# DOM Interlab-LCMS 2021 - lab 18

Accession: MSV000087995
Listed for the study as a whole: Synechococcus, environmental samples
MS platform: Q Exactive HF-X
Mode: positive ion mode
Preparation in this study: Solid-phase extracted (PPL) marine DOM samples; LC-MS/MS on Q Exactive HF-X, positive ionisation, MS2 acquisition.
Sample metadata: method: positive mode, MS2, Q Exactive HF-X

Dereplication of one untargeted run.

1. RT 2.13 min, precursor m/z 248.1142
  moz:72.0815, abundance:94, assignment:C4H10N+
  moz:84.0450, abundance:48, assignment:C4H6NO+
  moz:118.0865, abundance:100, assignment:C5H12NO2+
  moz:126.0552, abundance:73, assignment:C6H8NO2+
  moz:130.0501, abundance:22, assignment:C5H8NO3+
  moz:144.0657, abundance:34, assignment:C6H10NO3+
  moz:170.0813, abundance:59, assignment:C8H12NO3+ (loss of C2H6O3)
  moz:184.0970, abundance:36, assignment:C9H14NO3+ (loss of CH2O2 + H2O)
  moz:220.1332, abundance:23
  moz:224.9274, abundance:21
  moz:230.1025, abundance:80, assignment:C10H16NO5+ (loss of H2O)
  moz:232.1332, abundance:20
  moz:246.1484, abundance:22
  moz:248.1126, abundance:57, assignment:precursor
Tentative composition C10H18NO6+.

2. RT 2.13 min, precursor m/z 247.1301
  moz:72.0815, abundance:86, assignment:C4H10N+
  moz:84.0450, abundance:49, assignment:C4H6NO+
  moz:96.0450, abundance:16, assignment:C5H6NO+
  moz:118.0866, abundance:100, assignment:C5H12NO2+
  moz:126.0552, abundance:63, assignment:C6H8NO2+
  moz:130.0500, abundance:20, assignment:C5H8NO3+
  moz:144.0656, abundance:42, assignment:C6H10NO3+
  moz:170.0813, abundance:57, assignment:C8H12NO3+ (loss of C2H7NO2)
  moz:184.0970, abundance:31, assignment:C9H14NO3+ (loss of CH5NO2)
  moz:224.9273, abundance:19
  moz:230.1026, abundance:73, assignment:C10H16NO5+ (loss of NH3)
  moz:245.1006, abundance:16
  moz:245.1975, abundance:26
  moz:247.1287, abundance:62, assignment:precursor
C10H19N2O5+; most likely C10H18N2O5 as [M+H]+. No structure assigned. Class: Carboxylic acids and derivatives.
Ranked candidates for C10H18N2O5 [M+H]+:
  gamma-glutamylvaline, CC(C)C(NC(=O)CCC(N)C(=O)O)C(=O)O 0.21
  2-amino-5-[[(1S)-1-carboxybutyl]amino]-5-oxopentanoic acid, CCCC(NC(=O)CCC(N)C(=O)O)C(=O)O 0.08
  other 0.71

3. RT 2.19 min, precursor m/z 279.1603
  moz:126.0553, abundance:6
  moz:149.0236, abundance:100, assignment:C8H5O3+
  moz:150.0270, abundance:8
  moz:213.1236, abundance:6
  moz:234.1124, abundance:4
  moz:248.1136, abundance:7
  moz:260.1286, abundance:4
  moz:261.0505, abundance:4
  moz:261.1232, abundance:7
  moz:262.1064, abundance:5
  moz:263.1027, abundance:7
  moz:263.1387, abundance:5
  moz:277.1186, abundance:9
  moz:277.1534, abundance:11
C16H23O4+; most likely C16H22O4 as [M+H]+. No structure assigned. Class: Benzene and substituted derivatives.
Ranked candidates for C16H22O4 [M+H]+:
  Dibutyl phthalate, CCCCOC(=O)c1ccccc1C(=O)OCCCC 0.24
  Diisobutyl phthalate, CC(C)COC(=O)c1ccccc1C(=O)OCC(C)C 0.05
  Butyl isobutyl phthalate, CCCCOC(=O)c1ccccc1C(=O)OCC(C)C 0.03
  other 0.68

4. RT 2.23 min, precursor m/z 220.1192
  moz:80.0269, abundance:10, assignment:C5H4O+•
  moz:84.0450, abundance:11, assignment:C4H6NO+
  moz:110.0605, abundance:11, assignment:C6H8NO+
  moz:111.0445, abundance:30, assignment:C6H7O2+
  moz:120.0578, abundance:38, assignment:C8H8O+•
  moz:126.0553, abundance:25, assignment:C6H8NO2+ (loss of C3H10O3)
  moz:128.0709, abundance:60, assignment:C6H10NO2+ (loss of C3H8O3)
  moz:156.0657, abundance:16, assignment:C7H10NO3+ (loss of C2H8O2)
  moz:160.0758, abundance:12
  moz:170.0814, abundance:100, assignment:C8H12NO3+ (loss of CH6O2)
  moz:175.0868, abundance:9
  moz:188.0919, abundance:22, assignment:C8H14NO4+ (loss of CH4O)
  moz:202.1226, abundance:11
  moz:218.1181, abundance:48
C9H18NO5+; most likely C9H17NO5 as [M+H]+. No structure assigned. Class: Organooxygen compounds.

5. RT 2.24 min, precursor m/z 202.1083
  moz:60.0451, abundance:31, assignment:C2H6NO+
  moz:70.0658, abundance:52, assignment:C4H8N+
  moz:83.0498, abundance:42, assignment:C5H7O+
  moz:84.0450, abundance:65, assignment:C4H6NO+
  moz:99.0446, abundance:65, assignment:C5H7O2+
  moz:111.0445, abundance:67, assignment:C6H7O2+ (loss of C3H9NO2)
  moz:113.0601, abundance:31, assignment:C6H9O2+ (loss of C3H7NO2)
  moz:126.0552, abundance:55, assignment:C6H8NO2+ (loss of C3H8O2)
  moz:130.0865, abundance:82, assignment:C6H12NO2+ (loss of C3H4O2)
  moz:138.0551, abundance:59, assignment:C7H8NO2+ (loss of C2H8O2)
  moz:142.0864, abundance:41, assignment:C7H12NO2+ (loss of C2H4O2)
  moz:144.0657, abundance:100, assignment:C6H10NO3+ (loss of C3H6O)
  moz:200.1284, abundance:36
  moz:202.1079, abundance:93, assignment:precursor
Ion formula C9H16NO4+; adduct and structure open.

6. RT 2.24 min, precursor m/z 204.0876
  moz:83.0498, abundance:21, assignment:C5H7O+
  moz:84.0450, abundance:42, assignment:C4H6NO+
  moz:99.0445, abundance:19, assignment:C5H7O2+
  moz:111.0445, abundance:25, assignment:C6H7O2+ (loss of C2H7NO3)
  moz:115.0757, abundance:17, assignment:C6H11O2+ (loss of C2H3NO3)
  moz:126.0552, abundance:52, assignment:C6H8NO2+ (loss of C2H6O3)
  moz:138.0551, abundance:54, assignment:C7H8NO2+ (loss of CH6O3)
  moz:143.0704, abundance:38, assignment:C7H11O3+ (loss of CH3NO2)
  moz:144.0657, abundance:100, assignment:C6H10NO3+ (loss of C2H4O2)
  moz:149.0235, abundance:26
  moz:202.1077, abundance:18
  moz:202.1228, abundance:15
  moz:202.1440, abundance:29
  moz:204.0869, abundance:17, assignment:precursor
Ion formula C8H14NO5+; adduct and structure open.
Ranked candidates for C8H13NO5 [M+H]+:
  CC1=NC2C(O1)OC(CO)C(O)C2O 0.06
  N2-Acetyl-aminoadipate, CC(=O)NC(CCCC(=O)O)C(=O)O 0.06
  CC(=O)NC1C2OCC(O2)C(O)C1O 0.04
  other 0.84

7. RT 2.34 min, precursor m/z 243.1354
  moz:70.0659, abundance:17, assignment:C4H8N+
  moz:98.0606, abundance:29, assignment:C5H8NO+
  moz:124.0760, abundance:12, assignment:C7H10NO+
  moz:130.0866, abundance:17, assignment:C6H12NO2+
  moz:165.1025, abundance:42, assignment:C9H13N2O+ (loss of C2H6O3)
  moz:182.0816, abundance:13, assignment:C9H12NO3+ (loss of C2H7NO)
  moz:183.1131, abundance:100, assignment:C9H15N2O2+ (loss of C2H4O2)
  moz:184.0971, abundance:44, assignment:C9H14NO3+ (loss of C2H5NO)
  moz:194.1178, abundance:24
  moz:197.1285, abundance:23, assignment:C10H17N2O2+ (loss of CH2O2)
  moz:224.1284, abundance:15
  moz:241.1178, abundance:14
  moz:241.1530, abundance:17
  moz:243.1342, abundance:91, assignment:precursor
Ion formula C11H19N2O4+; adduct and structure open.

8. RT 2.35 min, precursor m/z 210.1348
  moz:83.0498, abundance:16, assignment:C5H7O+
  moz:85.0290, abundance:41, assignment:C4H5O2+
  moz:87.0447, abundance:100, assignment:C4H7O2+
  moz:89.0603, abundance:48, assignment:C4H9O2+
  moz:101.0602, abundance:14, assignment:C5H9O2+
  moz:115.0758, abundance:17, assignment:C6H11O2+ (loss of C2H9NO3)
  moz:129.0549, abundance:14, assignment:C6H9O3+ (loss of C2H11NO2)
  moz:133.0861, abundance:26, assignment:C6H13O3+ (loss of C2H7NO2)
  moz:143.0704, abundance:19, assignment:C7H11O3+ (loss of CH9NO2)
  moz:150.0916, abundance:25
  moz:192.1021, abundance:19
  moz:195.1229, abundance:53
  moz:208.1336, abundance:29
  moz:208.1699, abundance:39
C8H20NO5+; most likely C8H16O5 as [M+NH4]+. No structure assigned.

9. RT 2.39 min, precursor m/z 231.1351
  moz:70.0658, abundance:14, assignment:C4H8N+
  moz:74.0608, abundance:19, assignment:C3H8NO+
  moz:83.0498, abundance:9, assignment:C5H7O+
  moz:84.0450, abundance:12, assignment:C4H6NO+
  moz:110.0605, abundance:7, assignment:C6H8NO+
  moz:111.0444, abundance:15, assignment:C6H7O2+
  moz:126.0553, abundance:13, assignment:C6H8NO2+
  moz:128.0709, abundance:15, assignment:C6H10NO2+
  moz:130.0865, abundance:100, assignment:C6H12NO2+
  moz:138.0551, abundance:13, assignment:C7H8NO2+ (loss of C3H11NO2)
  moz:144.0657, abundance:6, assignment:C6H10NO3+ (loss of C4H9NO)
  moz:152.0708, abundance:7, assignment:C8H10NO2+ (loss of C2H9NO2)
  moz:170.0813, abundance:19, assignment:C8H12NO3+ (loss of C2H7NO)
  moz:231.1344, abundance:33, assignment:precursor
C10H19N2O4+; most likely C10H18N2O4 as [M+H]+. No structure assigned. Class: Carboxylic acids and derivatives.
Ranked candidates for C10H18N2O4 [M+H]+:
  COC(=O)C1CCCN1C(=O)C(N)C(C)O (in silico) 0.09
  CC(O)C(N)C(=O)N1CCCCC1C(=O)O 0.04
  other 0.87

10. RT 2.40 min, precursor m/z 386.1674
  moz:70.0658, abundance:12
  moz:83.0498, abundance:13, assignment:C5H7O+
  moz:84.0814, abundance:11
  moz:85.0290, abundance:19, assignment:C4H5O2+
  moz:87.0446, abundance:14, assignment:C4H7O2+
  moz:99.0445, abundance:13, assignment:C5H7O2+
  moz:111.0445, abundance:20, assignment:C6H7O2+
  moz:113.0237, abundance:17, assignment:C5H5O3+
  moz:127.0392, abundance:11, assignment:C6H7O3+
  moz:141.0183, abundance:9, assignment:C6H5O4+
  moz:155.0341, abundance:100, assignment:C7H7O4+
  moz:173.0446, abundance:49, assignment:C7H9O5+
  moz:191.0554, abundance:19, assignment:C7H11O6+
  moz:386.1704, abundance:21, assignment:precursor
C14H28NO11+; most likely C14H24O11 as [M+NH4]+. No structure assigned. Class: Organooxygen compounds.

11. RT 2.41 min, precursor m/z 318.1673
  moz:58.0659, abundance:94, assignment:C3H8N+
  moz:70.0659, abundance:13, assignment:C4H8N+
  moz:72.0816, abundance:10, assignment:C4H10N+
  moz:84.0451, abundance:16, assignment:C4H6NO+
  moz:86.0971, abundance:14, assignment:C5H12N+
  moz:102.0555, abundance:10, assignment:C4H8NO2+
  moz:144.0656, abundance:14, assignment:C6H10NO3+
  moz:175.1079, abundance:77, assignment:C7H15N2O3+
  moz:183.1129, abundance:10, assignment:C9H15N2O2+
  moz:229.1186, abundance:44, assignment:C10H17N2O4+ (loss of C3H7NO2)
  moz:301.1172, abundance:13
  moz:301.1380, abundance:9
  moz:316.1545, abundance:10
  moz:318.1682, abundance:100, assignment:precursor
C13H24N3O6+; most likely C13H23N3O6 as [M+H]+. No structure assigned.

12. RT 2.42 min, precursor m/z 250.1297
  moz:84.0451, abundance:18, assignment:C4H6NO+
  moz:98.0606, abundance:22, assignment:C5H8NO+
  moz:126.0553, abundance:58, assignment:C6H8NO2+
  moz:140.0708, abundance:42, assignment:C7H10NO2+
  moz:141.0548, abundance:31, assignment:C7H9O3+
  moz:158.0814, abundance:54, assignment:C7H12NO3+ (loss of C3H8O3)
  moz:161.0962, abundance:20
  moz:182.0815, abundance:77, assignment:C9H12NO3+ (loss of CH8O3)
  moz:200.0919, abundance:100, assignment:C9H14NO4+ (loss of CH6O2)
  moz:218.1026, abundance:41, assignment:C9H16NO5+ (loss of CH4O)
  moz:232.1329, abundance:16
  moz:234.1125, abundance:17
  moz:248.1279, abundance:49
  moz:248.1646, abundance:74
C10H20NO6+; most likely C10H19NO6 as [M+H]+. No structure assigned.

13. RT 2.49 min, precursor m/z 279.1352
  moz:88.0399, abundance:9, assignment:C3H6NO2+
  moz:116.0710, abundance:16, assignment:C5H10NO2+
  moz:136.0758, abundance:19, assignment:C8H10NO+
  moz:149.0235, abundance:99, assignment:C8H5O3+
  moz:150.0270, abundance:8
  moz:206.0673, abundance:8
  moz:231.1130, abundance:8, assignment:C13H15N2O2+ (loss of CH4O2)
  moz:261.1234, abundance:12, assignment:C14H17N2O3+ (loss of H2O)
  moz:262.1067, abundance:8, assignment:C14H16NO4+ (loss of NH3)
  moz:263.1028, abundance:8, assignment:C13H15N2O4+ (loss of CH4)
  moz:263.1386, abundance:11
  moz:277.1181, abundance:17
  moz:277.1536, abundance:21
  moz:279.1331, abundance:100, assignment:precursor
Ion formula C14H19N2O4+; adduct and structure open.

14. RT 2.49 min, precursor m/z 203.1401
  moz:55.0550, abundance:7, assignment:C4H7+
  moz:70.0658, abundance:9, assignment:C4H8N+
  moz:72.0815, abundance:100, assignment:C4H10N+
  moz:75.0447, abundance:7, assignment:C3H7O2+
  moz:84.0450, abundance:15, assignment:C4H6NO+
  moz:98.0605, abundance:17, assignment:C5H8NO+
  moz:104.0711, abundance:10, assignment:C4H10NO2+ (loss of C5H9NO)
  moz:111.0444, abundance:8, assignment:C6H7O2+ (loss of C3H12N2O)
  moz:126.0552, abundance:15, assignment:C6H8NO2+ (loss of C3H11NO)
  moz:130.0500, abundance:11, assignment:C5H8NO3+ (loss of C4H11N)
  moz:138.0551, abundance:10
  moz:140.0707, abundance:22, assignment:C7H10NO2+ (loss of C2H9NO)
  moz:142.0864, abundance:6, assignment:C7H12NO2+ (loss of C2H7NO)
  moz:144.0656, abundance:8, assignment:C6H10NO3+ (loss of C3H9N)
Ion formula C9H19N2O3+; adduct and structure open. Class: Carboxylic acids and derivatives.

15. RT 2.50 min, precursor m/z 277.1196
  moz:70.0658, abundance:6, assignment:C4H8N+
  moz:116.0709, abundance:15, assignment:C5H10NO2+
  moz:136.0758, abundance:12, assignment:C8H10NO+
  moz:139.0866, abundance:7, assignment:C7H11N2O+
  moz:149.0235, abundance:42, assignment:C8H5O3+
  moz:176.0919, abundance:7
  moz:206.0667, abundance:8
  moz:231.1130, abundance:32, assignment:C13H15N2O2+ (loss of CH2O2)
  moz:259.1077, abundance:42, assignment:C14H15N2O3+ (loss of H2O)
  moz:260.1273, abundance:7
  moz:261.1233, abundance:7
  moz:275.1384, abundance:17
  moz:275.1748, abundance:11
  moz:277.1181, abundance:100, assignment:precursor
Ion formula C14H17N2O4+; adduct and structure open.

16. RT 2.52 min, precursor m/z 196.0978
  moz:89.0603, abundance:3
  moz:91.0547, abundance:2, assignment:C7H7+ benzyl/tropylium
  moz:119.0495, abundance:12, assignment:C8H7O+ (loss of C2H7NO2)
  moz:136.0758, abundance:100, assignment:C8H10NO+ tyrosine immonium
  moz:137.0598, abundance:42, assignment:C8H9O2+ (loss of C2H5NO)
  moz:137.0791, abundance:8
  moz:138.0633, abundance:3
  moz:147.0441, abundance:12, assignment:C9H7O2+ (loss of CH7NO)
  moz:179.0704, abundance:42, assignment:C10H11O3+ (loss of NH3)
  moz:180.0737, abundance:4
  moz:194.1178, abundance:9
  moz:194.1540, abundance:2
  moz:196.0971, abundance:12, assignment:precursor
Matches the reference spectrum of Tyrosine methyl ester. Formula C10H13NO3, ion [M+H]+, structure COC(=O)C(N)Cc1ccc(O)cc1. (Organic acids and derivatives / Carboxylic acids and derivatives)

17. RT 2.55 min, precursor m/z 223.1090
  moz:120.0811, abundance:100, assignment:C8H10N+
  moz:121.0844, abundance:8
  moz:149.0235, abundance:23, assignment:C8H5O3+ (loss of C3H10N2)
  moz:163.0867, abundance:7, assignment:C9H11N2O+ (loss of C2H4O2)
  moz:177.0548, abundance:10, assignment:C10H9O3+ (loss of CH6N2)
  moz:178.0866, abundance:7, assignment:C10H12NO2+ (loss of CH3NO)
  moz:192.0656, abundance:7, assignment:C10H10NO3+ (loss of CH5N)
  moz:204.0881, abundance:15
  moz:206.0813, abundance:8, assignment:C11H12NO3+ (loss of NH3)
  moz:206.1176, abundance:7
  moz:208.0467, abundance:11
  moz:221.0918, abundance:8
  moz:221.1380, abundance:87
  moz:223.1073, abundance:63, assignment:precursor
C11H15N2O3+; most likely C11H14N2O3 as [M+H]+. No structure assigned. Class: Carboxylic acids and derivatives.

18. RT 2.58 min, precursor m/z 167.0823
  moz:84.9603, abundance:38
  moz:101.0602, abundance:5, assignment:C5H9O2+ (loss of C3H2N2)
  moz:107.0608, abundance:18, assignment:C6H7N2+ (loss of C2H4O2)
  moz:121.0651, abundance:5
  moz:126.0552, abundance:6, assignment:C6H8NO2+ (loss of C2H3N)
  moz:135.0555, abundance:100, assignment:C7H7N2O+ (loss of CH4O)
  moz:136.0587, abundance:7
  moz:137.0235, abundance:6
  moz:138.0551, abundance:5, assignment:C7H8NO2+ (loss of CH3N)
  moz:140.0708, abundance:5, assignment:C7H10NO2+ (loss of HCN)
  moz:142.9671, abundance:6
  moz:150.0916, abundance:4
  moz:165.1025, abundance:10
  moz:167.0817, abundance:26, assignment:precursor
C8H11N2O2+; most likely C8H10N2O2 as [M+H]+. No structure assigned.

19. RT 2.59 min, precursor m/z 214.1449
  moz:84.0450, abundance:12, assignment:C4H6NO+
  moz:104.0711, abundance:10, assignment:C4H10NO2+
  moz:105.0704, abundance:7, assignment:C8H9+
  moz:122.0967, abundance:19, assignment:C8H12N+ (loss of C3H8O3)
  moz:124.0760, abundance:7, assignment:C7H10NO+ (loss of C4H10O2)
  moz:140.1071, abundance:19, assignment:C8H14NO+ (loss of C3H6O2)
  moz:142.0863, abundance:6, assignment:C7H12NO2+ (loss of C4H8O)
  moz:155.0813, abundance:6
  moz:156.1020, abundance:10, assignment:C8H14NO2+ (loss of C3H6O)
  moz:172.0606, abundance:6
  moz:196.1334, abundance:18, assignment:C11H18NO2+ (loss of H2O)
  moz:198.0763, abundance:10
  moz:212.1647, abundance:8
  moz:214.1440, abundance:100, assignment:precursor
Ion formula C11H20NO3+; adduct and structure open.

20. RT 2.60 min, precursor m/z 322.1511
  moz:126.0552, abundance:23, assignment:C6H8NO2+
  moz:138.0551, abundance:100, assignment:C7H8NO2+
  moz:144.0658, abundance:21, assignment:C6H10NO3+
  moz:168.0657, abundance:36, assignment:C8H10NO3+
  moz:186.0764, abundance:30, assignment:C8H12NO4+
  moz:277.1189, abundance:20
  moz:290.1240, abundance:19, assignment:C12H20NO7+ (loss of CH4O)
  moz:303.0993, abundance:11
  moz:303.1352, abundance:16
  moz:305.1143, abundance:28
  moz:305.1491, abundance:13
  moz:306.0965, abundance:15
  moz:320.1479, abundance:15
  moz:320.1851, abundance:49
C13H24NO8+; most likely C13H23NO8 as [M+H]+. No structure assigned. Class: Organooxygen compounds.

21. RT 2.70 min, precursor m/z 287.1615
  moz:70.0659, abundance:15, assignment:C4H8N+
  moz:83.0498, abundance:16, assignment:C5H7O+
  moz:84.0450, abundance:43, assignment:C4H6NO+
  moz:110.0605, abundance:21, assignment:C6H8NO+
  moz:111.0445, abundance:34, assignment:C6H7O2+
  moz:118.0866, abundance:24, assignment:C5H12NO2+
  moz:126.0553, abundance:30, assignment:C6H8NO2+
  moz:128.0708, abundance:36, assignment:C6H10NO2+
  moz:144.0657, abundance:35, assignment:C6H10NO3+
  moz:152.0708, abundance:20, assignment:C8H10NO2+
  moz:170.0813, abundance:100, assignment:C8H12NO3+
  moz:255.0978, abundance:15
  moz:271.0715, abundance:14
  moz:287.1609, abundance:47, assignment:precursor
Ion formula C13H23N2O5+; adduct and structure open.

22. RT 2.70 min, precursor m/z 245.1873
  moz:70.0658, abundance:4, assignment:C4H8N+
  moz:86.0971, abundance:10, assignment:C5H12N+
  moz:111.0445, abundance:3, assignment:C6H7O2+
  moz:114.0917, abundance:45, assignment:C6H12NO+
  moz:126.0554, abundance:4, assignment:C6H8NO2+
  moz:132.1021, abundance:19, assignment:C6H14NO2+
  moz:142.0865, abundance:5, assignment:C7H12NO2+
  moz:188.0920, abundance:5
  moz:227.1756, abundance:13, assignment:C12H23N2O2+ (loss of H2O)
  moz:228.1597, abundance:60, assignment:C12H22NO3+ (loss of NH3)
  moz:229.0974, abundance:28
  moz:229.1632, abundance:7
  moz:243.1695, abundance:26
  moz:245.1862, abundance:100, assignment:precursor
C12H25N2O3+; most likely C12H24N2O3 as [M+H]+. No structure assigned.
Ranked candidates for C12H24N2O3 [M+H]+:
  N-(6-aminohexanoyl)-6-aminohexanoic acid, NCCCCCC(=O)NCCCCCC(=O)O 0.10
  other 0.90

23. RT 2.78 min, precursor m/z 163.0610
  moz:61.0292, abundance:31, assignment:C2H5O2+
  moz:71.0135, abundance:19, assignment:C3H3O2+ (loss of C3H8O3)
  moz:85.0290, abundance:7, assignment:C4H5O2+ (loss of C2H6O3)
  moz:103.0395, abundance:100, assignment:C4H7O3+ (loss of C2H4O2)
  moz:105.0339, abundance:7
  moz:113.0237, abundance:28, assignment:C5H5O3+ (loss of CH6O2)
  moz:131.0163, abundance:11
  moz:133.0650, abundance:5
  moz:135.0806, abundance:7
  moz:139.9823, abundance:7
  moz:145.0649, abundance:5
  moz:146.0602, abundance:8
  moz:161.0598, abundance:6
  moz:161.0963, abundance:12
Ion formula C6H11O5+; adduct and structure open.

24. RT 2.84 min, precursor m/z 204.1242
  moz:86.0971, abundance:100, assignment:C5H12N+
  moz:99.0446, abundance:24, assignment:C5H7O2+
  moz:115.0394, abundance:19, assignment:C5H7O3+ (loss of C4H11NO)
  moz:126.0553, abundance:29, assignment:C6H8NO2+ (loss of C3H10O2)
  moz:126.0917, abundance:29, assignment:C7H12NO+ (loss of C2H6O3)
  moz:127.0757, abundance:18, assignment:C7H11O2+ (loss of C2H7NO2)
  moz:138.0551, abundance:21, assignment:C7H8NO2+ (loss of C2H10O2)
  moz:141.0912, abundance:44, assignment:C8H13O2+ (loss of CH5NO2)
  moz:149.0235, abundance:20
  moz:154.0865, abundance:32, assignment:C8H12NO2+ (loss of CH6O2)
  moz:169.0861, abundance:51, assignment:C9H13O3+ (loss of H2O + NH3)
  moz:178.0501, abundance:25
  moz:187.0965, abundance:36, assignment:C9H15O4+ (loss of NH3)
  moz:204.1232, abundance:46, assignment:precursor
Ion formula C9H18NO4+; adduct and structure open.

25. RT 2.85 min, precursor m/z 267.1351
  moz:111.0445, abundance:6, assignment:C6H7O2+
  moz:127.0393, abundance:7, assignment:C6H7O3+
  moz:136.0759, abundance:5, assignment:C8H10NO+
  moz:179.0817, abundance:19, assignment:C9H11N2O2+ (loss of C4H8O2)
  moz:205.1338, abundance:14, assignment:C12H17N2O+ (loss of CH2O3)
  moz:206.1180, abundance:6, assignment:C12H16NO2+ (loss of CH3NO2)
  moz:231.1131, abundance:26, assignment:C13H15N2O2+ (loss of 2 H2O)
  moz:248.0916, abundance:7
  moz:248.1274, abundance:6
  moz:249.1234, abundance:27, assignment:C13H17N2O3+ (loss of H2O)
  moz:250.1072, abundance:7, assignment:C13H16NO4+ (loss of NH3)
  moz:265.1179, abundance:20
  moz:265.1531, abundance:16
  moz:267.1339, abundance:100, assignment:precursor
C13H19N2O4+; most likely C13H18N2O4 as [M+H]+. No structure assigned.

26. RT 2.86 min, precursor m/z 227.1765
  moz:69.0706, abundance:1, assignment:C5H9+
  moz:88.0399, abundance:1, assignment:C3H6NO2+
  moz:96.0813, abundance:10, assignment:C6H10N+
  moz:113.1078, abundance:2, assignment:C6H13N2+
  moz:114.0917, abundance:7, assignment:C6H12NO+
  moz:122.0967, abundance:3, assignment:C8H12N+
  moz:126.0553, abundance:1, assignment:C6H8NO2+
  moz:150.0915, abundance:1, assignment:C9H12NO+ (loss of C3H11NO)
  moz:168.1020, abundance:8, assignment:C9H14NO2+ (loss of C3H9N)
  moz:209.1650, abundance:16, assignment:C12H21N2O+ (loss of H2O)
  moz:210.1127, abundance:1
  moz:210.1688, abundance:2
  moz:211.0868, abundance:2
  moz:227.1755, abundance:100, assignment:precursor
Ion formula C12H23N2O2+; adduct and structure open.

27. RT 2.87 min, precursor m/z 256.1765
  moz:89.0603, abundance:92, assignment:C4H9O2+ (*CCOCCO)
  moz:90.0637, abundance:4
  moz:133.0861, abundance:67, assignment:C6H13O3+ (*CCOCCOCCO)
  moz:134.0894, abundance:4
  moz:151.0967, abundance:7, assignment:C6H15O4+ (*OCCOCCOCCO)
  moz:177.1122, abundance:11, assignment:C8H17O4+ (*CCOCCOCCOCCO)
  moz:195.1232, abundance:4
  moz:239.1490, abundance:100, assignment:C10H23O6+ (loss of NH3)
  moz:240.1521, abundance:9
  moz:254.1750, abundance:6
pentaethylene glycol, OCCOCCOCCOCCOCCO; C10H22O6, [M+NH4]+. No standard was run. Class: Organooxygen compounds.
Ranked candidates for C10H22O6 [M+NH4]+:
  pentaethylene glycol, OCCOCCOCCOCCOCCO 0.91
  other 0.09

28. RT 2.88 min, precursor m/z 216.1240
  moz:85.0654, abundance:8, assignment:C5H9O+
  moz:98.0606, abundance:84, assignment:C5H8NO+
  moz:113.0601, abundance:40, assignment:C6H9O2+
  moz:124.0759, abundance:16, assignment:C7H10NO+ (loss of C3H8O3)
  moz:125.0600, abundance:31, assignment:C7H9O2+ (loss of C3H9NO2)
  moz:140.0707, abundance:100, assignment:C7H10NO2+ (loss of C3H8O2)
  moz:142.0864, abundance:24, assignment:C7H12NO2+ (loss of C3H6O2)
  moz:155.0704, abundance:9, assignment:C8H11O3+ (loss of C2H7NO)
  moz:156.1021, abundance:55, assignment:C8H14NO2+ (loss of C2H4O2)
  moz:157.0860, abundance:9, assignment:C8H13O3+ (loss of C2H5NO)
  moz:166.0864, abundance:29, assignment:C9H12NO2+ (loss of CH6O2)
  moz:172.0969, abundance:27, assignment:C8H14NO3+ (loss of C2H4O)
  moz:184.0971, abundance:30, assignment:C9H14NO3+ (loss of CH4O)
  moz:216.1230, abundance:85, assignment:precursor
Ion formula C10H18NO4+; adduct and structure open.

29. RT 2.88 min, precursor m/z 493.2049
  moz:84.0450, abundance:6, assignment:C4H6NO+
  moz:96.0449, abundance:3
  moz:98.0606, abundance:5, assignment:C5H8NO+
  moz:126.0552, abundance:26, assignment:C6H8NO2+
  moz:138.0551, abundance:100, assignment:C7H8NO2+
  moz:139.0585, abundance:8
  moz:144.0656, abundance:18, assignment:C6H10NO3+
  moz:168.0656, abundance:40, assignment:C8H10NO3+
  moz:169.0688, abundance:3
  moz:186.0762, abundance:41, assignment:C8H12NO4+
  moz:187.0799, abundance:3
  moz:204.0869, abundance:78, assignment:C8H14NO5+
  moz:205.0902, abundance:6
  moz:290.1234, abundance:4, assignment:C12H20NO7+
C20H33N2O12+; most likely C20H32N2O12 as [M+H]+. No structure assigned.

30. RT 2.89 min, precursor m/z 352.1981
  moz:74.0607, abundance:9, assignment:C3H8NO+
  moz:88.0763, abundance:21, assignment:C4H10NO+
  moz:98.0605, abundance:9, assignment:C5H8NO+
  moz:142.0863, abundance:14, assignment:C7H12NO2+
  moz:144.1021, abundance:9, assignment:C7H14NO2+
  moz:160.0969, abundance:100, assignment:C7H14NO3+
  moz:174.1127, abundance:61, assignment:C8H16NO3+
  moz:307.1303, abundance:10
  moz:320.1707, abundance:34, assignment:C14H26NO7+ (loss of CH4O)
  moz:333.1454, abundance:18
  moz:335.1252, abundance:20
  moz:336.1056, abundance:8
  moz:350.1956, abundance:25
  moz:352.1960, abundance:52, assignment:precursor
C15H30NO8+; most likely C15H29NO8 as [M+H]+. No structure assigned. Class: Organooxygen compounds.

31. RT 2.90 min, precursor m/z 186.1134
  moz:111.0445, abundance:9, assignment:C6H7O2+ (loss of C3H9NO)
  moz:111.0808, abundance:40, assignment:C7H11O+ (loss of C2H5NO2)
  moz:125.0600, abundance:13, assignment:C7H9O2+ (loss of C2H7NO)
  moz:126.0552, abundance:17, assignment:C6H8NO2+ (loss of C3H8O)
  moz:127.0392, abundance:9, assignment:C6H7O3+ (loss of C3H9N)
  moz:128.0708, abundance:9, assignment:C6H10NO2+ (loss of C3H6O)
  moz:137.0598, abundance:13, assignment:C8H9O2+ (loss of CH7NO)
  moz:138.0551, abundance:18, assignment:C7H8NO2+ (loss of C2H8O)
  moz:142.0864, abundance:9, assignment:C7H12NO2+ (loss of C2H4O)
  moz:144.0657, abundance:12, assignment:C6H10NO3+ (loss of C3H6)
  moz:155.0704, abundance:13, assignment:C8H11O3+ (loss of CH5N)
  moz:168.1020, abundance:80, assignment:C9H14NO2+ (loss of H2O)
  moz:184.1334, abundance:11
  moz:186.1126, abundance:100, assignment:precursor
Ion formula C9H16NO3+; adduct and structure open.

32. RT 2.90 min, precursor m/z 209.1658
  moz:69.0706, abundance:8, assignment:C5H9+
  moz:96.0813, abundance:58, assignment:C6H10N+
  moz:101.0602, abundance:12
  moz:113.1077, abundance:25, assignment:C6H13N2+ (loss of C6H8O)
  moz:149.0600, abundance:5
  moz:150.0915, abundance:6, assignment:C9H12NO+ (loss of C3H9N)
  moz:164.1072, abundance:5, assignment:C10H14NO+ (loss of C2H7N)
  moz:176.0709, abundance:11
  moz:178.0865, abundance:7
  moz:181.0977, abundance:5
  moz:190.0865, abundance:9
  moz:192.1021, abundance:17
  moz:207.1361, abundance:5
  moz:209.1649, abundance:100, assignment:precursor
Ion formula C12H21N2O+; adduct and structure open.

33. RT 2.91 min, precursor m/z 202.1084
  moz:72.0815, abundance:19, assignment:C4H10N+
  moz:83.0498, abundance:41, assignment:C5H7O+
  moz:84.0450, abundance:22, assignment:C4H6NO+
  moz:110.0605, abundance:19, assignment:C6H8NO+ (loss of C3H8O3)
  moz:111.0445, abundance:66, assignment:C6H7O2+ (loss of C3H9NO2)
  moz:112.1124, abundance:14, assignment:C7H14N+ (loss of C2H2O4)
  moz:126.0552, abundance:36, assignment:C6H8NO2+ (loss of C3H8O2)
  moz:128.0709, abundance:100, assignment:C6H10NO2+ (loss of C3H6O2)
  moz:138.0551, abundance:35, assignment:C7H8NO2+ (loss of C2H8O2)
  moz:154.0864, abundance:14, assignment:C8H12NO2+ (loss of CH4O2)
  moz:170.0813, abundance:54, assignment:C8H12NO3+ (loss of CH4O)
  moz:175.0869, abundance:47
  moz:184.0970, abundance:21, assignment:C9H14NO3+ (loss of H2O)
  moz:202.1078, abundance:30, assignment:precursor
Ion formula C9H16NO4+; adduct and structure open.
